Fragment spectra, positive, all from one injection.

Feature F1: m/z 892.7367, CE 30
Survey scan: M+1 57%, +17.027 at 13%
(631.7870,471); (547.4720,846) = C35H63O4+; (300.2213,457)
(135.1164,509) = C10H15+; (121.1006,455) = C9H13+; (107.0854,586) = C8H11+
(95.0849,938) = C7H11+; (93.0698,519) = C7H9+; (92.0118,970)
(92.0062,464); (83.0852,448) = C6H11+; (81.0695,1000) = C6H9+
(69.0695,464) = C5H9+; (67.0541,534) = C5H7+
What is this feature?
The ion is C57H98NO6+. Class: Glycerolipids. Confidence 1.00. RT 23.9 min.

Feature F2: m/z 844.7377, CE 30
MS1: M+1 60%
(575.5024,357) = C37H67O4+; (573.4850,998) = C37H65O4+; (547.4698,870) = C35H63O4+
(311.2575,335) = C19H35O3+; (135.1165,441) = C10H15+; (121.1010,515) = C9H13+
(109.1009,441) = C8H13+; (97.1009,342) = C7H13+; (95.0853,871) = C7H11+
(93.0698,293) = C7H9+; (83.0851,528) = C6H11+; (81.0698,1000) = C6H9+
(69.0698,510) = C5H9+; (67.0541,558) = C5H7+
What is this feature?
The ion is C53H98NO6+. Class: Glycerolipids. Confidence 1.00. RT 24.3 min.

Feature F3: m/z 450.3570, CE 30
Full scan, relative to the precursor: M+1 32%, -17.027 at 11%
(149.0234,77) = C8H5O3+; (60.0807,1000) = C3H10N+
Which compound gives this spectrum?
Ion formula probably C27H48NO4+. Confidence 0.67. RT 23.8 min.

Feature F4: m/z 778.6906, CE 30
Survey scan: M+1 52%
(778.6874,831) = precursor; (549.4849,507) = C35H65O4+; (507.4388,1000) = C32H59O4+
(505.4227,610) = C32H57O4+; (121.1009,508) = C9H13+; (109.1009,486) = C8H13+
(97.1010,444) = C7H13+; (95.0852,826) = C7H11+; (83.0852,495) = C6H11+
(81.0698,600) = C6H9+; (71.0854,398) = C5H11+; (69.0698,387) = C5H9+
(67.0542,351) = C5H7+; (57.0699,449) = C4H9+
Identity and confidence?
triacylglycerol; TG 45:2; C48H88O6; [M+NH4]+. RT 24.0 min.

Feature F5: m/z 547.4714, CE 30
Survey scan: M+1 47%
(547.4723,656) = precursor; (135.1165,663) = C10H15+; (121.1010,587) = C9H13+
(109.1005,503) = C8H13+; (97.1008,563) = C7H13+; (95.0852,917) = C7H11+
(93.0698,286) = C7H9+; (92.0090,396); (83.0852,756) = C6H11+
(81.0698,1000) = C6H9+; (69.0697,943) = C5H9+; (67.0541,449) = C5H7+
(57.0700,258) = C4H9+; (55.0543,491) = C4H7+
Which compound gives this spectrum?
The ion is C35H63O4+. Class: Glycerolipids. Confidence 0.99. RT 24.3 min.

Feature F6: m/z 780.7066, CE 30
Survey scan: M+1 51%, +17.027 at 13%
(535.4709,790) = C34H63O4+; (521.4530,884); (509.4553,1000) = C32H61O4+
(507.4383,351) = C32H59O4+; (123.1170,344) = C9H15+; (109.1011,541) = C8H13+
(97.1011,463) = C7H13+; (95.0852,915) = C7H11+; (85.1010,329) = C6H13+
(83.0852,461) = C6H11+; (81.0698,637) = C6H9+; (71.0853,457) = C5H11+
(69.0698,456) = C5H9+; (57.0700,548) = C4H9+
Annotation?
[M+NH4]+ of TG 45:1, C48H90O6 (rule-based lipid annotation). RT 24.3 min.

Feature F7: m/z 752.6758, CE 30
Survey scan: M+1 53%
(521.4540,627) = C33H61O4+; (509.4558,431) = C32H61O4+; (507.4401,589) = C32H59O4+
(481.4245,524) = C30H57O4+; (479.4085,1000) = C30H55O4+; (109.1009,564) = C8H13+
(97.1009,375) = C7H13+; (95.0852,895) = C7H11+; (85.1009,377) = C6H13+
(83.0853,436) = C6H11+; (81.0698,536) = C6H9+; (71.0855,727) = C5H11+
(69.0698,401) = C5H9+; (57.0699,812) = C4H9+
Annotation?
[M+NH4]+ of TG 43:1, C46H86O6 (rule-based lipid annotation). RT 23.9 min.

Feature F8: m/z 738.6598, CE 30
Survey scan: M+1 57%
(577.5172,305) = C37H69O4+; (467.4076,365) = C29H55O4+; (465.3922,1000) = C29H53O4+
(439.3801,334); (127.1115,278) = C8H15O+; (109.1008,366) = C8H13+
(97.1011,292) = C7H13+; (95.0852,579) = C7H11+; (85.1009,341) = C6H13+
(83.0852,281) = C6H11+; (81.0698,385) = C6H9+; (71.0854,357) = C5H11+
(69.0697,273) = C5H9+; (57.0699,665) = C4H9+
What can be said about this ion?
triacylglycerol; TG 42:1; C45H84O6; [M+NH4]+. RT 23.7 min.

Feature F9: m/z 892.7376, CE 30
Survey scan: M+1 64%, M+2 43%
(621.4822,446); (547.4688,1000) = C35H63O4+; (311.2549,479)
(135.1166,474) = C10H15+; (121.1010,778) = C9H13+; (107.0854,451) = C8H11+
(97.1010,632) = C7H13+; (95.0853,799) = C7H11+; (93.0695,435) = C7H9+
(92.0111,727); (83.0852,465) = C6H11+; (81.0698,686) = C6H9+
(69.0699,657) = C5H9+; (67.0542,540) = C5H7+
What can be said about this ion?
The ion is C57H98NO6+. Class: Glycerolipids. Confidence 0.99. RT 23.7 min.

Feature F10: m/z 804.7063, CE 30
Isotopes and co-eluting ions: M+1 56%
(804.7019,1000) = precursor; (547.4712,367) = C35H63O4+; (533.4569,954) = C34H61O4+
(528.5003,374); (135.1164,438) = C10H15+; (123.1165,409) = C9H15+
(121.1009,712) = C9H13+; (109.1009,612) = C8H13+; (97.1010,619) = C7H13+
(95.0852,738) = C7H11+; (83.0851,448) = C6H11+; (81.0697,832) = C6H9+
(69.0698,552) = C5H9+; (67.0541,435) = C5H7+
Which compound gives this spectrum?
Level 3: TG 47:3 | C50H90O6 | [M+NH4]+. RT 23.9 min.

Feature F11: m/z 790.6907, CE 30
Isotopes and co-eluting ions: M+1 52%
(547.4694,721) = C35H63O4+; (521.4543,459) = C33H61O4+; (519.4381,1000) = C33H59O4+
(135.1164,504) = C10H15+; (123.1163,272) = C9H15+; (121.1008,620) = C9H13+
(109.1009,539) = C8H13+; (97.1011,345) = C7H13+; (95.0852,854) = C7H11+
(83.0852,431) = C6H11+; (81.0698,747) = C6H9+; (69.0698,468) = C5H9+
(67.0541,501) = C5H7+; (57.0700,302) = C4H9+
What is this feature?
Lipid: TG 46:3 (C49H88O6, [M+NH4]+). RT 23.8 min.

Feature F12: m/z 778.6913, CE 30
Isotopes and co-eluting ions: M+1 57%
(547.4686,490) = C35H63O4+; (507.4391,1000) = C32H59O4+; (135.1165,153) = C10H15+
(123.1168,141) = C9H15+; (121.1009,185) = C9H13+; (109.1009,174) = C8H13+
(97.1010,189) = C7H13+; (95.0852,295) = C7H11+; (83.0852,202) = C6H11+
(81.0698,257) = C6H9+; (71.0855,141) = C5H11+; (69.0698,179) = C5H9+
(67.0541,144) = C5H7+; (57.0700,173) = C4H9+
What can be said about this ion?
[M+NH4]+ of TG 45:2, C48H88O6 (rule-based lipid annotation). RT 23.7 min.

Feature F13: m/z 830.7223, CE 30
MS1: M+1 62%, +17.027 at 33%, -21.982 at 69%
(559.4717,797) = C36H63O4+; (311.2575,268) = C19H35O3+; (237.2198,364) = C16H29O+
(135.1167,312) = C10H15+; (123.1170,453) = C9H15+; (121.1010,462) = C9H13+
(109.1012,850) = C8H13+; (97.1014,373) = C7H13+; (95.0852,1000) = C7H11+
(92.0124,343); (92.0066,445); (83.0856,492) = C6H11+
(81.0696,980) = C6H9+; (67.0544,336) = C5H7+
What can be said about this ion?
The ion is C52H96NO6+. Class: Glycerolipids. Confidence 0.99. RT 23.9 min.

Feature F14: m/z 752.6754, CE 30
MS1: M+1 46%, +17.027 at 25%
(549.4820,401); (507.4386,520) = C32H59O4+; (481.4250,1000) = C30H57O4+
(121.1012,299) = C9H13+; (109.1009,496) = C8H13+; (97.1010,404) = C7H13+
(95.0854,931) = C7H11+; (88.1117,399); (85.1010,333) = C6H13+
(83.0853,627) = C6H11+; (81.0698,553) = C6H9+; (71.0854,395) = C5H11+
(67.0541,284) = C5H7+; (57.0699,583) = C4H9+
Best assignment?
The ion is C46H90NO6+. Class: Glycerolipids. Confidence 1.00. RT 23.7 min.

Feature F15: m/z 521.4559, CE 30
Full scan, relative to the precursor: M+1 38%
(521.4522,1000) = precursor; (135.1167,352) = C10H15+; (121.1011,430) = C9H13+
(109.1009,663) = C8H13+; (97.1011,426) = C7H13+; (95.0852,887) = C7H11+
(85.1011,502) = C6H13+; (83.0852,706) = C6H11+; (81.0698,865) = C6H9+
(71.0855,780) = C5H11+; (69.0698,831) = C5H9+; (67.0542,579) = C5H7+
(57.0700,948) = C4H9+; (55.0544,374) = C4H7+
Annotation?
The ion is C33H61O4+. Class: Glycerolipids. Confidence 0.99. RT 24.2 min.

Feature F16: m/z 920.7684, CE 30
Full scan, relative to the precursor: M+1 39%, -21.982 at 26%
(823.6284,287); (575.5014,999) = C37H67O4+; (135.1167,594) = C10H15+
(121.1006,544) = C9H13+; (119.0850,346) = C9H11+; (109.1007,615) = C8H13+
(95.0854,1000) = C7H11+; (92.0107,563); (91.0539,380) = C7H7+
(83.0855,547) = C6H11+; (81.0698,966) = C6H9+; (79.0542,284) = C6H7+
(69.0697,327) = C5H9+; (67.0541,546) = C5H7+
Identity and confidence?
The ion is C59H102NO6+. Class: Glycerolipids. Confidence 0.90. RT 24.3 min.

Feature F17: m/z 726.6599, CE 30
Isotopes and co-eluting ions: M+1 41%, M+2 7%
(551.5007,337) = C35H67O4+; (509.4539,342) = C32H61O4+; (495.4375,422)
(481.4243,410) = C30H57O4+; (453.3908,1000); (123.1165,311) = C9H15+
(109.1010,384) = C8H13+; (95.0853,440) = C7H11+; (92.0111,233)
(85.1011,663) = C6H13+; (83.0852,185) = C6H11+; (81.0697,429) = C6H9+
(71.0853,714) = C5H11+; (57.0699,721) = C4H9+
Best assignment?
Lipid: TG 41:0 (C44H84O6, [M+NH4]+). RT 23.9 min.

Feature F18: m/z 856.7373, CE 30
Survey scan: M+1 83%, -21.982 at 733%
(547.4684,708); (311.2570,497) = C19H35O3+; (135.1162,544) = C10H15+
(123.1160,273) = C9H15+; (121.1009,438) = C9H13+; (109.1010,313) = C8H13+
(107.0855,252) = C8H11+; (97.1010,311) = C7H13+; (95.0852,589) = C7H11+
(93.0699,346) = C7H9+; (81.0698,600) = C6H9+; (74.0963,1000)
(69.0697,354) = C5H9+; (67.0541,321) = C5H7+
What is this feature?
The ion is C54H98NO6+. Class: Glycerolipids. Confidence 1.00. RT 24.1 min.

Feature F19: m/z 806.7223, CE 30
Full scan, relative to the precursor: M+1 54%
(548.4738,474); (536.4735,1000); (535.4725,519) = C34H63O4+
(237.2206,198) = C16H29O+; (135.1159,188) = C10H15+; (121.1006,248) = C9H13+
(109.1009,268) = C8H13+; (97.1009,275) = C7H13+; (95.0852,549) = C7H11+
(83.0852,325) = C6H11+; (81.0698,489) = C6H9+; (69.0698,278) = C5H9+
(67.0541,222) = C5H7+; (57.0699,182) = C4H9+
Identity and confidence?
Level 3: TG 47:2 | C50H92O6 | [M+NH4]+. RT 24.3 min.

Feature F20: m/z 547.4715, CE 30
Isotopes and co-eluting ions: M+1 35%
(547.4686,646) = precursor; (135.1167,506) = C10H15+; (123.1160,247) = C9H15+
(121.1011,732) = C9H13+; (97.1010,417) = C7H13+; (95.0853,596) = C7H11+
(92.0127,242); (92.0066,352); (83.0853,846) = C6H11+
(81.0698,1000) = C6H9+; (69.0699,693) = C5H9+; (67.0541,614) = C5H7+
(57.0699,234) = C4H9+; (55.0542,436) = C4H7+
Annotation?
C35H63O4+; most likely C35H64O5 as [M+H-H2O]+. No structure assigned. Class: Glycerolipids. Confidence 0.93. RT 23.9 min.

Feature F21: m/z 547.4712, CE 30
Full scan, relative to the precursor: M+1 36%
(547.4730,667) = precursor; (135.1167,490) = C10H15+; (121.1010,684) = C9H13+
(109.1009,668) = C8H13+; (97.1010,549) = C7H13+; (95.0855,587) = C7H11+
(93.0695,467) = C7H9+; (92.0094,1000); (83.0851,598) = C6H11+
(81.0698,836) = C6H9+; (69.0697,918) = C5H9+; (67.0542,350) = C5H7+
(57.0700,416) = C4H9+; (55.0544,416) = C4H7+
Identity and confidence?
C35H63O4+; most likely C35H64O5 as [M+H-H2O]+. No structure assigned. Class: Glycerolipids. Confidence 0.91. RT 23.8 min.

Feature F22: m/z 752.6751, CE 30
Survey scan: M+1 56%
(752.6707,773) = precursor; (523.4677,497); (521.4512,441)
(509.4540,489) = C32H61O4+; (507.4413,643); (479.4071,734) = C30H55O4+
(109.1010,508) = C8H13+; (97.1006,318) = C7H13+; (95.0853,1000) = C7H11+
(92.0111,854); (85.1010,693) = C6H13+; (81.0695,575) = C6H9+
(71.0854,718) = C5H11+; (57.0699,642) = C4H9+
What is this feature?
The ion is C46H90NO6+. Confidence 0.97. RT 24.0 min.

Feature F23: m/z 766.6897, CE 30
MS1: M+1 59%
(521.4536,1000) = C33H61O4+; (495.4393,619) = C31H59O4+; (211.2051,206) = C14H27O+
(123.1167,158) = C9H15+; (109.1009,277) = C8H13+; (97.1009,226) = C7H13+
(95.0851,537) = C7H11+; (85.1010,248) = C6H13+; (83.0852,204) = C6H11+
(81.0697,369) = C6H9+; (71.0854,364) = C5H11+; (69.0698,254) = C5H9+
(67.0542,157) = C5H7+; (57.0700,424) = C4H9+
What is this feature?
triacylglycerol; TG 44:1; C47H88O6; [M+NH4]+. RT 24.1 min.

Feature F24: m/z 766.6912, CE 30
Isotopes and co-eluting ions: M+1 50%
(523.4690,516) = C33H63O4+; (521.4535,703) = C33H61O4+; (495.4403,451) = C31H59O4+
(493.4220,1000) = C31H57O4+; (109.1009,382) = C8H13+; (97.1013,273) = C7H13+
(95.0852,625) = C7H11+; (85.1010,285) = C6H13+; (83.0852,396) = C6H11+
(81.0698,427) = C6H9+; (71.0855,463) = C5H11+; (69.0698,243) = C5H9+
(67.0542,252) = C5H7+; (57.0700,610) = C4H9+
What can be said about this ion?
Lipid: TG 44:1 (C47H88O6, [M+NH4]+). Only the total of carbons and double bonds is known. RT 24.3 min.

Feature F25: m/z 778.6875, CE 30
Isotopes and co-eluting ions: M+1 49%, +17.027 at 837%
(778.6873,562) = precursor; (733.9817,425); (549.4857,490) = C35H65O4+
(507.4381,795) = C32H59O4+; (505.4265,652); (135.1167,450) = C10H15+
(109.1008,628) = C8H13+; (95.0849,727) = C7H11+; (92.0075,1000)
(83.0854,766) = C6H11+; (81.0696,567) = C6H9+; (71.0857,492) = C5H11+
(67.0541,490) = C5H7+; (57.0698,505) = C4H9+
What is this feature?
Level 3: TG 45:2 | C48H88O6 | [M+NH4]+. RT 24.1 min.

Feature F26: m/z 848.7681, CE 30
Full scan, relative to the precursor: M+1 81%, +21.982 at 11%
(839.6360,70); (721.0037,71); (285.9465,61)
(282.2781,195) = C18H36NO+; (121.1011,53) = C9H13+; (102.1274,1000)
(88.1119,344); (85.1010,56) = C6H13+; (80.9480,59)
(74.0964,165); (67.9987,66)
Which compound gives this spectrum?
The ion is C53H102NO6+. Class: Glycerolipids. Confidence 0.96. RT 23.7 min.

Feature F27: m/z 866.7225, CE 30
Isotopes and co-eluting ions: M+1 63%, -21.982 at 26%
(595.4797,192) = C35H65NO6+•; (521.4560,1000) = C33H61O4+; (135.1170,210) = C10H15+
(131.0850,186) = C10H11+; (121.1012,323) = C9H13+; (109.1011,298) = C8H13+
(95.0852,580) = C7H11+; (93.0697,214) = C7H9+; (85.1009,202) = C6H13+
(83.0852,241) = C6H11+; (81.0696,476) = C6H9+; (71.0854,301) = C5H11+
(69.0699,222) = C5H9+; (67.0541,411) = C5H7+
Best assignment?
The ion is C55H96NO6+. Class: Glycerolipids. Confidence 1.00. RT 23.8 min.

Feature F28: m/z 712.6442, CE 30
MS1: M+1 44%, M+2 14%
(551.5003,461) = C35H67O4+; (439.3770,1000) = C27H51O4+; (239.2372,97) = C16H31O+
(127.1113,252) = C8H15O+; (109.1009,178) = C8H13+; (97.1010,75) = C7H13+
(95.0854,196) = C7H11+; (92.0108,109); (85.1010,163) = C6H13+
(83.0855,106) = C6H11+; (81.0697,118) = C6H9+; (71.0854,221) = C5H11+
(67.0541,60) = C5H7+; (57.0699,525) = C4H9+
What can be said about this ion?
[M+NH4]+ of TG 40:0, C43H82O6 (rule-based lipid annotation). RT 23.7 min.

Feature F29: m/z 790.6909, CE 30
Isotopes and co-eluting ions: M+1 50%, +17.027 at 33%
(549.4884,917); (521.4568,1000) = C33H61O4+; (519.4404,617) = C33H59O4+
(517.4189,411); (135.1166,387) = C10H15+; (121.1011,466) = C9H13+
(109.1009,560) = C8H13+; (95.0853,868) = C7H11+; (83.0852,478) = C6H11+
(81.0696,711) = C6H9+; (71.0854,448) = C5H11+; (69.0698,440) = C5H9+
(67.0542,491) = C5H7+; (57.0700,428) = C4H9+
Annotation?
[M+NH4]+ of TG 46:3, C49H88O6 (rule-based lipid annotation). RT 23.9 min.

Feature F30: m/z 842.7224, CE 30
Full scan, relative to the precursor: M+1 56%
(571.4714,270) = C37H63O4+; (547.4701,352) = C35H63O4+; (521.4528,407)
(311.2569,366) = C19H35O3+; (121.1009,461) = C9H13+; (109.1010,283) = C8H13+
(107.0850,240) = C8H11+; (95.0852,550) = C7H11+; (93.0698,322) = C7H9+
(83.0853,246) = C6H11+; (81.0698,480) = C6H9+; (69.0698,324) = C5H9+
(67.0542,347) = C5H7+; (60.0809,1000)
Which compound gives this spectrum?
The ion is C53H96NO6+. Class: Glycerolipids. Confidence 0.99. RT 24.0 min.

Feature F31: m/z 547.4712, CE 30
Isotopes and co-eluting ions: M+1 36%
(547.4689,687) = precursor; (237.2212,258) = C16H29O+; (135.1162,553) = C10H15+
(121.1009,633) = C9H13+; (109.1008,338) = C8H13+; (107.0852,248) = C8H11+
(97.1010,519) = C7H13+; (95.0852,833) = C7H11+; (93.0698,367) = C7H9+
(83.0852,791) = C6H11+; (81.0698,1000) = C6H9+; (69.0698,811) = C5H9+
(67.0541,533) = C5H7+; (55.0543,345) = C4H7+
Annotation?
The ion is C35H63O4+. Class: Glycerolipids. Confidence 0.99. RT 24.0 min.

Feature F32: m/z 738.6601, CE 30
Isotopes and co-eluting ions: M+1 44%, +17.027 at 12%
(551.4991,371); (465.3938,1000) = C29H53O4+; (135.1165,302) = C10H15+
(109.1007,276) = C8H13+; (97.1007,191) = C7H13+; (95.0853,374) = C7H11+
(92.0095,241); (85.1007,234) = C6H13+; (83.0852,231) = C6H11+
(81.0695,211) = C6H9+; (71.0854,441) = C5H11+; (69.0699,203) = C5H9+
(67.0541,199) = C5H7+; (57.0699,386) = C4H9+
Identity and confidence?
triacylglycerol; TG 42:1; C45H84O6; [M+NH4]+. RT 23.8 min.

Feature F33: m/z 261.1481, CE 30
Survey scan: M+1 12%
(149.0230,1000) = C8H5O3+; (121.0284,33); (71.0853,152) = C5H11+
(57.0699,138) = C4H9+
What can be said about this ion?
The ion is C16H21O3+. Class: Benzene and substituted derivatives. Confidence 1.00. RT 23.7 min.

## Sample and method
Organism or sample type: Mus musculus
Instrument: Thermo Q Exactive Orbitrap
Material: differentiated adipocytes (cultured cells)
Dose: 100 uM
Strain: 3T3-L1
Time: 96 h
Treatment: iso-FA 16:0[D7] tracer
Genotype: Bckdha knockout
Cobalamin: 500 nM
Project: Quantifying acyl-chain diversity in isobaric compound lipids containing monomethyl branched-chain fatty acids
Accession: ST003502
